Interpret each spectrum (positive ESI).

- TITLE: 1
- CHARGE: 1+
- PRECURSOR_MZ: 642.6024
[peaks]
341.3067  35.69% [C24H39N+•],
607.5677  100.00% [C39H75O4+]
END
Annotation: Composition C39H80NO5+; not identified further. Likely class: Glycerolipids. Estimated probability 1.00. Retention time: 8.9 min.

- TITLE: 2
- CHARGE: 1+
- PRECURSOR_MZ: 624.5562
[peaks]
95.0857  3.12%,
327.2894  63.87% [C20H39O3+],
337.2713  62.60% [C21H37O3+],
589.5193  100.00% [C38H69O4+],
607.5351  7.90%,
624.5557  89.21% [C38H74NO5+ (precursor)]
END
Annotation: Level 3: DG 17:0_18:2 | C38H70O5 | [M+NH4]+. Retention time: 7.8 min.

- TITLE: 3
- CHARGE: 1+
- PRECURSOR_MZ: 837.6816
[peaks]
652.5339  3.12%,
654.6147  11.92%,
778.6057  21.74% [C44H86NNaO6P+],
837.6817  100.00% [C47H95N2NaO6P+ (precursor)]
END
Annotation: C47H95N2NaO6P+; most likely C47H95N2O6P as [M+Na]+. No structure assigned. Estimated probability 0.91. Retention time: 8.4 min.

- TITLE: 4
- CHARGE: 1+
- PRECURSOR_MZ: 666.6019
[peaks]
184.0696  2.23%,
277.2136  3.60%,
278.2246  2.49%,
337.2728  10.52% [C21H37O3+],
339.2893  9.54% [C21H39O3+],
341.3057  13.84% [C21H41O3+],
365.3041  12.87% [C23H41O3+],
367.3223  12.96%,
369.3391  8.08%,
551.4999  3.94%,
631.5656  100.00% [C41H75O4+],
649.4407  19.88%,
649.5766  10.41% [C41H77O5+],
666.6054  52.93% [C41H80NO5+ (precursor)]
END
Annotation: C41H80NO5+; most likely C41H76O5 as [M+NH4]+. No structure assigned. Likely class: Glycerolipids. Estimated probability 0.97. Retention time: 8.5 min.

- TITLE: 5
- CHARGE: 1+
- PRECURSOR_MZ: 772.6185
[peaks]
184.0728  25.46% [C5H15NO4P+],
504.3317  1.38%,
508.3811  1.39%,
631.5499  4.26%,
631.6225  2.33%,
772.6210  100.00% [C44H87NO7P+ (precursor)]
END
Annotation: [M+H]+ of PC O-36:2, C44H86NO7P (rule-based lipid annotation). Retention time: 7.7 min.

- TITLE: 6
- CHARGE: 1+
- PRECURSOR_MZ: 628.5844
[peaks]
313.2668  16.98%,
327.2902  29.57% [C20H39O3+],
341.3038  21.67% [C21H41O3+],
355.3232  39.53%,
411.3521  19.46%,
593.5543  100.00%,
611.4086  5.27%,
611.5621  10.55% [C38H75O5+],
628.5790  30.30% [C38H78NO5+ (precursor)]
END
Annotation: diacylglycerol; DG 35:0; C38H74O5; [M+NH4]+. Only the total of carbons and double bonds is known. Retention time: 8.6 min.

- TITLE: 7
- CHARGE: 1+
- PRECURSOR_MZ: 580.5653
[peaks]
184.0799  2.30%,
252.2641  16.16%,
264.2688  70.30% [C18H34N+],
282.2769  8.55%,
562.5549  100.00% [C37H72NO2+]
END
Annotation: ceramide; Cer 18:1;O2/19:0; C37H73NO3; [M+H]+. Retention time: 7.7 min.

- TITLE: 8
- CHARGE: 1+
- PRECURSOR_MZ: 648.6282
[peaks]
252.2676  4.32% [C17H34N+],
262.2530  8.87% [C18H32N+],
264.2673  27.54% [C18H34N+],
282.2772  3.52%,
600.6130  2.97%,
612.6038  7.16% [C42H78NO+],
630.6168  100.00% [C42H80NO2+],
648.6271  30.37% [C42H82NO3+ (precursor)]
END
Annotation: Composition C42H82NO3+; not identified further. Estimated probability 1.00. Retention time: 8.5 min.

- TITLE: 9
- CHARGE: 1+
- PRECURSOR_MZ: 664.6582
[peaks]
89.0613  5.70%,
133.0848  11.17%,
177.1111  6.18%,
233.1902  9.21% [C16H25O+],
264.2683  32.08% [C18H34N+],
277.2173  21.14% [C18H29O2+],
282.2790  4.61% [C18H36NO+],
321.2395  6.83%,
535.3120  8.23%,
628.6385  10.64% [C43H82NO+],
629.5370  5.28%,
646.6482  100.00% [C43H84NO2+],
647.4341  88.65%,
664.6584  25.46% [C43H86NO3+ (precursor)]
END
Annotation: Fragments are those of a ceramide. Mass fits Cer 18:1;O2/25:0, C43H85NO3, as [M+H]+. Retention time: 9.0 min.

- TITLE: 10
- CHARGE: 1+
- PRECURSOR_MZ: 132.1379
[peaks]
58.0695  27.83%,
86.0969  86.28% [C5H12N+],
114.1350  6.74%,
115.1339  3.38%,
115.1437  5.08%,
132.1387  100.00% [C7H18NO+ (precursor)]
END
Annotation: Composition C7H18NO+; not identified further. Estimated probability 0.99. Retention time: 8.2 min.

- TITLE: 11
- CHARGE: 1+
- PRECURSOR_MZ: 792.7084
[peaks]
184.0758  3.87%,
493.4196  3.74%,
495.4400  17.71% [C31H59O4+],
519.4433  21.91%,
521.4552  11.34% [C33H61O4+],
523.4704  3.38% [C33H63O4+],
547.4717  15.23% [C35H63O4+],
549.4883  8.11% [C35H65O4+],
551.5056  2.62%,
575.5048  17.37% [C37H67O4+],
577.5143  5.70%,
603.5369  2.60%,
651.5358  72.66%,
792.7090  100.00% [C49H94NO6+ (precursor)]
END
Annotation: Level 3: TG 46:2 | C49H90O6 | [M+NH4]+. Retention time: 9.9 min.

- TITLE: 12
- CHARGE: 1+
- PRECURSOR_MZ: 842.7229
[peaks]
543.4454  1.53%,
545.4543  11.71% [C35H61O4+],
547.4707  12.18% [C35H63O4+],
569.4521  3.63% [C37H61O4+],
571.4750  4.47%,
573.4868  3.00% [C37H65O4+],
575.5018  2.41% [C37H67O4+],
597.4875  9.43% [C39H65O4+],
599.4998  5.10% [C39H67O4+],
601.5163  5.58% [C39H69O4+],
782.4894  1.94%,
784.5789  2.54%,
825.6989  9.20% [C53H93O6+],
842.7230  100.00% [C53H96NO6+ (precursor)]
END
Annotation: Lipid: TG 50:5 (C53H92O6, [M+NH4]+). Only the total of carbons and double bonds is known. Retention time: 9.8 min.

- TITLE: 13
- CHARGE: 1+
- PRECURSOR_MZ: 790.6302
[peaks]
124.9973  0.84%,
184.0729  25.81% [C5H15NO4P+],
185.0763  1.07%,
605.5512  3.85% [C39H73O4+],
649.4982  0.67%,
649.5228  2.22%,
649.5465  0.69%,
730.4248  0.73%,
730.4586  0.88%,
790.6338  100.00% [C44H89NO8P+ (precursor)]
END
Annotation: Level 3: PC 36:0 | C44H88NO8P | [M+H]+. Retention time: 8.0 min.

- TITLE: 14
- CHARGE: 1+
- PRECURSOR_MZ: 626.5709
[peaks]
325.2713  4.26% [C20H37O3+],
327.2918  10.69% [C23H37N+•],
339.2900  23.94% [C21H39O3+],
341.3051  8.73% [C21H41O3+],
591.5330  100.00% [C38H71O4+],
609.5502  21.89%
END
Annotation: C38H76NO5+; most likely C38H72O5 as [M+NH4]+. No structure assigned. Likely class: Glycerolipids. Estimated probability 0.99. Retention time: 8.2 min.

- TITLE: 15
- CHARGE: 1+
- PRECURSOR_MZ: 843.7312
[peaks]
124.9990  0.69%,
184.0722  22.23% [C5H15NO4P+],
760.5883  0.90%,
784.5836  0.52%,
785.5750  3.70%,
785.6022  2.44%,
794.6057  0.65%,
825.7032  0.93%,
825.7255  0.53%,
826.5099  0.53%,
826.6763  0.53%,
843.7308  100.00% [C49H100N2O6P+ (precursor)]
END
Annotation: Lipid: SM 44:1;O2 (C49H99N2O6P, [M+H]+). Retention time: 8.9 min.

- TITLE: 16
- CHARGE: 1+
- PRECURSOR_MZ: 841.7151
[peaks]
133.0847  2.98%,
177.1194  1.95%,
184.0738  25.62% [C5H15NO4P+],
277.2156  3.41% [C18H29O2+],
445.3576  2.16%,
656.5781  4.75%,
737.4224  3.58%,
758.5795  2.02%,
781.6174  1.91%,
782.5568  1.64%,
782.5986  2.46%,
783.5700  14.89%,
824.5438  15.41%,
841.7148  100.00% [C49H98N2O6P+ (precursor)]
END
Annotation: sphingomyelin; SM 44:2;O2; C49H97N2O6P; [M+H]+. Retention time: 8.4 min.

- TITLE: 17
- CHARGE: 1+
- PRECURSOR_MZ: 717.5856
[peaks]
59.0630  1.28%,
125.0020  1.56%,
184.0735  41.19% [C5H15NO4P+],
282.2849  0.94%,
357.9871  1.58%,
369.0076  2.68%,
576.5099  3.51% [C33H71NO4P+],
610.2395  1.38%,
610.2704  4.82%,
700.4919  1.47%,
717.5932  100.00% [C40H82N2O6P+ (precursor)]
END
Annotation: sphingomyelin; SM 35:1;O2; C40H81N2O6P; [M+H]+. Retention time: 8.8 min.

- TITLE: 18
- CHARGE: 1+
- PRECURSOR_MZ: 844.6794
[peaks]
184.0726  13.21% [C5H15NO4P+],
243.0755  0.75%,
351.1352  0.72% [C18H24O5P+],
407.2021  0.52%,
589.4066  0.62%,
659.6045  0.86%,
749.4551  0.73%,
784.4666  0.73%,
784.5657  0.69%,
785.4359  0.94%,
827.5892  0.91%,
827.6647  2.13%,
827.6935  0.55%,
844.6778  100.00% [C48H95NO8P+ (precursor)]
END
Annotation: Lipid: PC 40:1 (C48H94NO8P, [M+H]+). Retention time: 8.6 min.

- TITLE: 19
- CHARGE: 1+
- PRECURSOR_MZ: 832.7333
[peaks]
184.0719  8.82% [C9H12O4+•],
533.4442  3.62% [C33H59NO4+•],
535.4678  25.29%,
547.4744  6.42%,
559.4713  15.77% [C36H63O4+],
561.4856  19.31% [C36H65O4+],
573.4772  4.23% [C36H63NO4+•],
573.4999  6.10%,
575.4955  8.00%,
587.5022  5.70% [C38H67O4+],
649.5251  6.99% [C39H71NO6+•],
773.4807  3.27%,
815.7310  6.72% [C52H97NO5+•],
832.7354  100.00% [C52H98NO6+ (precursor)]
END
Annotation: Level 4: C52H98NO6+. Retention time: 10.0 min.

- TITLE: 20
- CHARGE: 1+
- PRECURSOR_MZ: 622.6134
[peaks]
133.0890  3.25%,
250.2493  2.98%,
252.2689  3.63%,
264.2677  24.67% [C18H34N+],
268.2717  4.62%,
278.2149  6.27%,
337.2763  8.64%,
339.2855  2.60%,
339.2987  2.60%,
574.5952  2.25%,
604.6000  100.00% [C40H78NO2+],
605.3950  2.23%,
605.4153  16.36%,
622.6086  4.69% [C40H80NO3+ (precursor)]
END
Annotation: Lipid Cer 40:1;O2 (C40H79NO3, [M+H]+); chains and positions are not fixed. Estimated probability 0.93. Retention time: 8.5 min.

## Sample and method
Source: Rattus norvegicus
Treatment: 10 minutes exercise
Method: positive mode
Strain: high capacity runner (HCR)
Material: isolated skeletal muscle mitochondria (gastrocnemius)
Dataset: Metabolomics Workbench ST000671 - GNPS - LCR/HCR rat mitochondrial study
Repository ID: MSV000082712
